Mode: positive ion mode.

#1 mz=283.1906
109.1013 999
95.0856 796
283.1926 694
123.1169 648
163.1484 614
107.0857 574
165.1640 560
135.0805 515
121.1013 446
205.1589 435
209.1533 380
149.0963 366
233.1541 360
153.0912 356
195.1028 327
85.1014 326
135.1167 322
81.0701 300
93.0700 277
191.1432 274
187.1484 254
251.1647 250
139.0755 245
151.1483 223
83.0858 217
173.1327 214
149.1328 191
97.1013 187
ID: Not annotated. Retention time: 10.1 min.

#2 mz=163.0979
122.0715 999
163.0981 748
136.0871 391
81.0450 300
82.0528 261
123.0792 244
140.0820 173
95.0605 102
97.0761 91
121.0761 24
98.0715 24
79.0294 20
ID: Ion formula C8H11N4+; adduct and structure open. Retention time: 11.2 min.
Peak assignments: 163.0981: precursor; 136.0871: C7H10N3+ (HCN lost); 123.0792: C6H9N3+•; 122.0715: C6H8N3+ (C2H3N lost); 97.0761: C5H9N2+ (C3H2N2 lost); 95.0605: C5H7N2+ (C3H4N2 lost); 81.0450: C4H5N2+ (C4H6N2 lost)

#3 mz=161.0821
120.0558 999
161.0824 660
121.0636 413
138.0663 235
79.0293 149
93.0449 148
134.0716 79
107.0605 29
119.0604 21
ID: Ion formula C8H9N4+; adduct and structure open. Retention time: 11.2 min.
Peak assignments: 161.0824: precursor; 134.0716: C7H8N3+ (HCN lost); 121.0636: C6H7N3+•; 120.0558: C6H6N3+ (C2H3N lost); 93.0449: C5H5N2+ (C3H4N2 lost); 79.0293: C4H3N2+ (C4H6N2 lost)

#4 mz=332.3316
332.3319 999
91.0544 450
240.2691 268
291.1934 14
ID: Ion formula C23H42N+; adduct and structure open. Retention time: 10.6 min.
Peak assignments: 332.3319: precursor; 240.2691: C16H34N+ (C7H8 lost); 91.0544: C7H7+

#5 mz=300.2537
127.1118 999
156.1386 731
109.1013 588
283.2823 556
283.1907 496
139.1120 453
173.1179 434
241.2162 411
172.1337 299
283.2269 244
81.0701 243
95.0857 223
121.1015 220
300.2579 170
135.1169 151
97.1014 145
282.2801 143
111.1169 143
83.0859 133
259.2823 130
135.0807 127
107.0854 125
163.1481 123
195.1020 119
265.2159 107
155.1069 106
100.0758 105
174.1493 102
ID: Ion formula C17H34NO3+; adduct and structure open. Retention time: 10.1 min.
Peak assignments: 283.2269: C17H31O3+ (NH3 lost); 265.2159: C17H29O2+ (H2O + NH3 lost); 241.2162: C15H29O2+ (C2H5NO lost); 174.1493: C9H20NO2+ (C8H14O lost); 173.1179: C9H17O3+ (C8H17N lost); 172.1337: C9H18NO2+ (C8H16O lost); 163.1481: C12H19+ (C5H15NO3 lost); 156.1386: C9H18NO+ (C8H16O2 lost); 155.1069: C9H15O2+ (C8H19NO lost); 139.1120: C9H15O+ (C8H19NO2 lost); 135.1169: C10H15+ (C7H19NO3 lost); 135.0807: C9H11O+ (C8H23NO2 lost); 127.1118: C8H15O+ (C9H19NO2 lost); 121.1015: C9H13+ (C8H21NO3 lost); 111.1169: C8H15+ (C9H19NO3 lost); 109.1013: C8H13+ (C9H21NO3 lost); 107.0854: C8H11+ (C9H23NO3 lost); 100.0758: C5H10NO+; 97.1014: C7H13+; 95.0857: C7H11+; 83.0859: C6H11+; 81.0701: C6H9+

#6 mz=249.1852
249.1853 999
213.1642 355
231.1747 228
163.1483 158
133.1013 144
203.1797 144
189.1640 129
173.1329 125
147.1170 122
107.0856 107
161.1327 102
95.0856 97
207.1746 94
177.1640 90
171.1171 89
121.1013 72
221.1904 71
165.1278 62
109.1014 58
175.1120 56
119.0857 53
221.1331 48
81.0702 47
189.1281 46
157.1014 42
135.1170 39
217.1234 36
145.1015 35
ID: Ion formula C16H25O2+; adduct and structure open. Retention time: 9.9 min.
Peak assignments: 249.1853: precursor; 231.1747: C16H23O+ (H2O lost); 221.1904: C15H25O+ (CO lost); 213.1642: C16H21+ (2 H2O lost); 207.1746: C14H23O+ (C2H2O lost); 203.1797: C15H23+ (CH2O2 lost); 189.1640: C14H21+ (C2H4O2 lost); 189.1281: C13H17O+ (C3H8O lost); 177.1640: C13H21+ (C3H4O2 lost); 175.1120: C12H15O+ (C4H10O lost); 173.1329: C13H17+ (C3H8O2 lost); 171.1171: C13H15+ (C3H10O2 lost); 165.1278: C11H17O+ (C5H8O lost); 163.1483: C12H19+ (C4H6O2 lost); 161.1327: C12H17+ (C4H8O2 lost); 147.1170: C11H15+ (C5H10O2 lost); 145.1015: C11H13+ (C5H12O2 lost); 135.1170: C10H15+ (C6H10O2 lost); 133.1013: C10H13+ (C6H12O2 lost); 121.1013: C9H13+ (C7H12O2 lost); 119.0857: C9H11+ (C7H14O2 lost); 109.1014: C8H13+ (C8H12O2 lost); 107.0856: C8H11+ (C8H14O2 lost); 95.0856: C7H11+ (C9H14O2 lost); 81.0702: C6H9+ (C10H16O2 lost)

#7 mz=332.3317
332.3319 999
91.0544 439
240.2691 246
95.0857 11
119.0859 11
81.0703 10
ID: Ion formula C23H42N+; adduct and structure open. Likely class: Benzene and substituted derivatives. Retention time: 10.8 min.
Peak assignments: 332.3319: precursor; 240.2691: C16H34N+ (C7H8 lost); 91.0544: C7H7+

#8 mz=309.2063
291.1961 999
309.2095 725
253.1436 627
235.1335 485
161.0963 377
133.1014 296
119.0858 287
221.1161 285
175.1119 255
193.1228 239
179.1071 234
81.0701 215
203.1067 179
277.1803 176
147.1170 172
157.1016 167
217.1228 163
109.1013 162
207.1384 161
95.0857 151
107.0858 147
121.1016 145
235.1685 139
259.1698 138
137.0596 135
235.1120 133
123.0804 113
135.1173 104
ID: No annotation. Retention time: 10.2 min.

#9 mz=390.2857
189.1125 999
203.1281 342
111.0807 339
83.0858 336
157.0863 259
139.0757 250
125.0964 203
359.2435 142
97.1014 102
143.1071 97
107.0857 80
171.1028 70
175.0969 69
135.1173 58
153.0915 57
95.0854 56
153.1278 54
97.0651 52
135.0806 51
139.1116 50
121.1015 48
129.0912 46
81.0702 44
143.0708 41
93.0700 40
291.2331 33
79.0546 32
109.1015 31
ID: Ion formula C20H40NO6+; adduct and structure open. Retention time: 10.8 min.
Peak assignments: 359.2435: C19H35O6+ (CH5N lost); 203.1281: C10H19O4+ (C10H21NO2 lost); 189.1125: C9H17O4+; 175.0969: C8H15O4+; 171.1028: C9H15O3+; 157.0863: C8H13O3+; 153.1278: C10H17O+; 153.0915: C9H13O2+; 143.1071: C8H15O2+; 143.0708: C7H11O3+; 139.1116: C9H15O+; 139.0757: C8H11O2+; 135.1173: C10H15+; 135.0806: C9H11O+; 129.0912: C7H13O2+; 125.0964: C8H13O+; 121.1015: C9H13+; 111.0807: C7H11O+; 107.0857: C8H11+; 97.1014: C7H13+; 97.0651: C6H9O+; 95.0854: C7H11+; 93.0700: C7H9+; 83.0858: C6H11+; 81.0702: C6H9+

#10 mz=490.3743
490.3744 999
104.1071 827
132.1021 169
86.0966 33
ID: Ion formula C26H52NO7+; adduct and structure open. Retention time: 10.4 min.
Peak assignments: 490.3744: precursor; 132.1021: C6H14NO2+; 104.1071: C5H14NO+

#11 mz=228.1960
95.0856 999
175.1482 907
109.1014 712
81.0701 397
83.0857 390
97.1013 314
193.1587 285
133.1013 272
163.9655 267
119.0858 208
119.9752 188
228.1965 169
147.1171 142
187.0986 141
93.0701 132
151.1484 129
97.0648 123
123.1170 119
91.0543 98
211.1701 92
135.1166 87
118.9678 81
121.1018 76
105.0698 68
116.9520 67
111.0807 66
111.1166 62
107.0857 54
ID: Ion formula C13H26NO2+; adduct and structure open. Retention time: 11.1 min.
Peak assignments: 228.1965: precursor; 211.1701: C13H23O2+ (NH3 lost); 193.1587: C13H21O+ (H2O + NH3 lost); 175.1482: C13H19+ (2 H2O + NH3 lost); 151.1484: C11H19+ (C2H7NO2 lost); 147.1171: C11H15+ (C2H11NO2 lost); 135.1166: C10H15+ (C3H11NO2 lost); 133.1013: C10H13+ (C3H13NO2 lost); 123.1170: C9H15+ (C4H11NO2 lost); 121.1018: C9H13+ (C4H13NO2 lost); 119.0858: C9H11+ (C4H15NO2 lost); 111.1166: C8H15+ (C5H11NO2 lost); 111.0807: C7H11O+ (C6H15NO lost); 109.1014: C8H13+ (C5H13NO2 lost); 107.0857: C8H11+ (C5H15NO2 lost); 105.0698: C8H9+ (C5H17NO2 lost); 97.1013: C7H13+ (C6H13NO2 lost); 97.0648: C6H9O+ (C7H17NO lost); 95.0856: C7H11+ (C6H15NO2 lost); 93.0701: C7H9+ (C6H17NO2 lost); 91.0543: C7H7+ (C6H19NO2 lost); 83.0857: C6H11+ (C7H15NO2 lost); 81.0701: C6H9+ (C7H17NO2 lost)

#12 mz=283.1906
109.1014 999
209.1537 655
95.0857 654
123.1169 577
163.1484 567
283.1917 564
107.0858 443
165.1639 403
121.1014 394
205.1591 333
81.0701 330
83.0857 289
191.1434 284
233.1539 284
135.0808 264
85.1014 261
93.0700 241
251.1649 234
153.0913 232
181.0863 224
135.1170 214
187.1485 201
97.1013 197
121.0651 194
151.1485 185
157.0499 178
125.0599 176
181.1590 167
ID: C16H27O4+; most likely C16H26O4 as [M+H]+. No structure assigned. Retention time: 10.2 min.
Peak assignments: 283.1917: precursor; 251.1649: C15H23O3+ (CH4O lost); 233.1539: C15H21O2+ (CH6O2 lost); 209.1537: C13H21O2+ (C3H6O2 lost); 205.1591: C14H21O+ (C2H6O3 lost); 191.1434: C13H19O+ (C3H8O3 lost); 187.1485: C14H19+ (C2H8O4 lost); 181.1590: C12H21O+ (C4H6O3 lost); 181.0863: C10H13O3+ (C6H14O lost); 165.1639: C12H21+ (C4H6O4 lost); 163.1484: C12H19+ (C4H8O4 lost); 157.0499: C7H9O4+ (C9H18 lost); 153.0913: C9H13O2+ (C7H14O2 lost); 151.1485: C11H19+ (C5H8O4 lost); 135.1170: C10H15+ (C6H12O4 lost); 135.0808: C9H11O+ (C7H16O3 lost); 125.0599: C7H9O2+ (C9H18O2 lost); 123.1169: C9H15+ (C7H12O4 lost); 121.1014: C9H13+ (C7H14O4 lost); 121.0651: C8H9O+ (C8H18O3 lost); 109.1014: C8H13+ (C8H14O4 lost); 107.0858: C8H11+ (C8H16O4 lost); 97.1013: C7H13+ (C9H14O4 lost); 95.0857: C7H11+ (C9H16O4 lost); 93.0700: C7H9+ (C9H18O4 lost); 85.1014: C6H13+ (C10H14O4 lost); 83.0857: C6H11+; 81.0701: C6H9+

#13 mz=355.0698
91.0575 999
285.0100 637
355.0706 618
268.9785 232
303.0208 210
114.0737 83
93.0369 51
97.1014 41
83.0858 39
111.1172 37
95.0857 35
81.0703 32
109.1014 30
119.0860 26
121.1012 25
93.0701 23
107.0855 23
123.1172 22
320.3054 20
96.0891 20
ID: No annotation. Retention time: 11.2 min.

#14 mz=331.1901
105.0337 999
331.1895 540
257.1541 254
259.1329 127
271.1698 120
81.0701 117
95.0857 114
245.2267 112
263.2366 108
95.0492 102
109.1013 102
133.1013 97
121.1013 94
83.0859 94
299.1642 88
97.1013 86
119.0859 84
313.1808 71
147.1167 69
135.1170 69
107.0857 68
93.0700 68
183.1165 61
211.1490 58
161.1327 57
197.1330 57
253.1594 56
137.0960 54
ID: Tentative composition C20H27O4+. Retention time: 10.3 min.
Peak assignments: 331.1895: precursor; 313.1808: C20H25O3+ (H2O lost); 299.1642: C19H23O3+ (CH4O lost); 271.1698: C18H23O2+ (C2H4O2 lost); 259.1329: C16H19O3+ (C4H8O lost); 257.1541: C17H21O2+ (C3H6O2 lost); 253.1594: C18H21O+ (C2H6O3 lost); 211.1490: C16H19+ (C4H8O4 lost); 197.1330: C15H17+ (C5H10O4 lost); 183.1165: C14H15+ (C6H12O4 lost); 161.1327: C12H17+ (C8H10O4 lost); 147.1167: C11H15+ (C9H12O4 lost); 137.0960: C9H13O+ (C11H14O3 lost); 135.1170: C10H15+ (C10H12O4 lost); 133.1013: C10H13+ (C10H14O4 lost); 121.1013: C9H13+; 119.0859: C9H11+; 109.1013: C8H13+; 107.0857: C8H11+; 105.0337: C7H5O+; 97.1013: C7H13+; 95.0857: C7H11+; 95.0492: C6H7O+; 93.0700: C7H9+; 83.0859: C6H11+; 81.0701: C6H9+

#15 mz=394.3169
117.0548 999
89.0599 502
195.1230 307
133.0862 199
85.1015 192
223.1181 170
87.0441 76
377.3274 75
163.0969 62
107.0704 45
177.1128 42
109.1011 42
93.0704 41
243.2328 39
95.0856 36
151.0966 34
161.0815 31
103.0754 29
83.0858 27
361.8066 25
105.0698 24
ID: C20H44NO6+; most likely C20H40O6 as [M+NH4]+. No structure assigned. Retention time: 11.0 min.
Peak assignments: 223.1181: C9H19O6+ (C11H25N lost); 195.1230: C8H19O5+ (C12H25NO lost); 177.1128: C8H17O4+; 163.0969: C7H15O4+; 133.0862: C6H13O3+; 117.0548: C5H9O3+; 109.1011: C8H13+; 107.0704: C4H11O3+; 93.0704: C7H9+; 89.0599: C4H9O2+; 87.0441: C4H7O2+; 85.1015: C6H13+
Possible structures for C20H40O6 [M+NH4]+ (probability): CCCCCCCCCCCOCCOCCOCCOCC(=O)OC (in silico), p=0.12; not listed, p=0.88

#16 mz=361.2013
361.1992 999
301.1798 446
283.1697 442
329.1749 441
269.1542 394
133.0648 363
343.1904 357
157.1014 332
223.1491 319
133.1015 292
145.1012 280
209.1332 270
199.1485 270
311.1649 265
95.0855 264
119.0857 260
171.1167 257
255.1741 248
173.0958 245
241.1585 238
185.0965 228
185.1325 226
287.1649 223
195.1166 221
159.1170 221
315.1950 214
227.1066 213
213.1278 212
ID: No annotation. Retention time: 10.1 min.

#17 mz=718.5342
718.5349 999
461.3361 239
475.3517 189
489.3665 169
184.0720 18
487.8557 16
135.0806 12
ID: Unknown. Retention time: 10.4 min.

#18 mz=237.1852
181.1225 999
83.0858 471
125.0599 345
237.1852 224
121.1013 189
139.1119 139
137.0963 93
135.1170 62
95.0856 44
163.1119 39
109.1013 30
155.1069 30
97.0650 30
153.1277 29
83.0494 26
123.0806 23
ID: C15H25O2+; most likely C15H24O2 as [M+H]+. No structure assigned. Likely class: Prenol lipids. Retention time: 10.2 min.
Peak assignments: 237.1852: precursor; 181.1225: C11H17O2+ (C4H8 lost); 139.1119: C9H15O+ (C6H10O lost); 137.0963: C9H13O+ (C6H12O lost); 135.1170: C10H15+ (C5H10O2 lost); 125.0599: C7H9O2+ (C8H16 lost); 121.1013: C9H13+ (C6H12O2 lost); 95.0856: C7H11+ (C8H14O2 lost); 83.0858: C6H11+ (C9H14O2 lost)
Possible structures for C15H24O2 [M+H]+ (probability): BHT-OH, CC1(O)C=C(C(C)(C)C)C(=O)C(C(C)(C)C)=C1, p=0.10; not listed, p=0.90

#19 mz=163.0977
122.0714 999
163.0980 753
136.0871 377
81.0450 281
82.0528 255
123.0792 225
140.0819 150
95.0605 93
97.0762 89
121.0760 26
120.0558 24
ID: Ion formula C8H11N4+; adduct and structure open. Retention time: 11.3 min.
Peak assignments: 163.0980: precursor; 136.0871: C7H10N3+ (HCN lost); 123.0792: C6H9N3+•; 122.0714: C6H8N3+ (C2H3N lost); 97.0762: C5H9N2+ (C3H2N2 lost); 95.0605: C5H7N2+ (C3H4N2 lost); 81.0450: C4H5N2+ (C4H6N2 lost)

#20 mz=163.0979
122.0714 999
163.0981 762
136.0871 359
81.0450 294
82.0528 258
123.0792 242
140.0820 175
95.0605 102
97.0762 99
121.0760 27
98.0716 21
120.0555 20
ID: Ion formula C8H11N4+; adduct and structure open. Retention time: 11.1 min.
Peak assignments: 163.0981: precursor; 136.0871: C7H10N3+ (HCN lost); 123.0792: C6H9N3+•; 122.0714: C6H8N3+ (C2H3N lost); 97.0762: C5H9N2+ (C3H2N2 lost); 95.0605: C5H7N2+ (C3H4N2 lost); 81.0450: C4H5N2+ (C4H6N2 lost)

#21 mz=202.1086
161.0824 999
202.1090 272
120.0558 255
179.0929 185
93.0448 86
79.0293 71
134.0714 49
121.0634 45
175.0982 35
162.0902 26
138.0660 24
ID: Ion formula C10H12N5+; adduct and structure open. Retention time: 11.2 min.
Peak assignments: 202.1090: precursor; 161.0824: C8H9N4+ (C2H3N lost); 134.0714: C7H8N3+ (C3H4N2 lost); 120.0558: C6H6N3+ (C4H6N2 lost); 93.0448: C5H5N2+ (C5H7N3 lost); 79.0293: C4H3N2+ (C6H9N3 lost)

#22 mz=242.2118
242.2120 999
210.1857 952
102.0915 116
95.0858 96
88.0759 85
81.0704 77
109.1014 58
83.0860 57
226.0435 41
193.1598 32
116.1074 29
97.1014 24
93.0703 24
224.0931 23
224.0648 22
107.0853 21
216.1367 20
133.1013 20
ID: Ion formula C14H28NO2+; adduct and structure open. Retention time: 10.9 min.
Peak assignments: 242.2120: precursor; 210.1857: C13H24NO+ (CH4O lost); 109.1014: C8H13+ (C6H15NO2 lost); 102.0915: C5H12NO+ (C9H16O lost); 95.0858: C7H11+ (C7H17NO2 lost); 88.0759: C4H10NO+ (C10H18O lost); 83.0860: C6H11+ (C8H17NO2 lost); 81.0704: C6H9+ (C8H19NO2 lost)

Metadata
Source given for the study: environmental samples
MS platform: Q Exactive
Preparation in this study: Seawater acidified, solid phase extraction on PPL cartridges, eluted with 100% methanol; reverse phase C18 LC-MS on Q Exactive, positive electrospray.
Extract: solid phase extraction (PPL), methanol
Material: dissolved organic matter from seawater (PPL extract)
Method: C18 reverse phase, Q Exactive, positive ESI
Dataset: Lab ETNP 2017 and 2018
Keywords: DOM, marine metabolomes
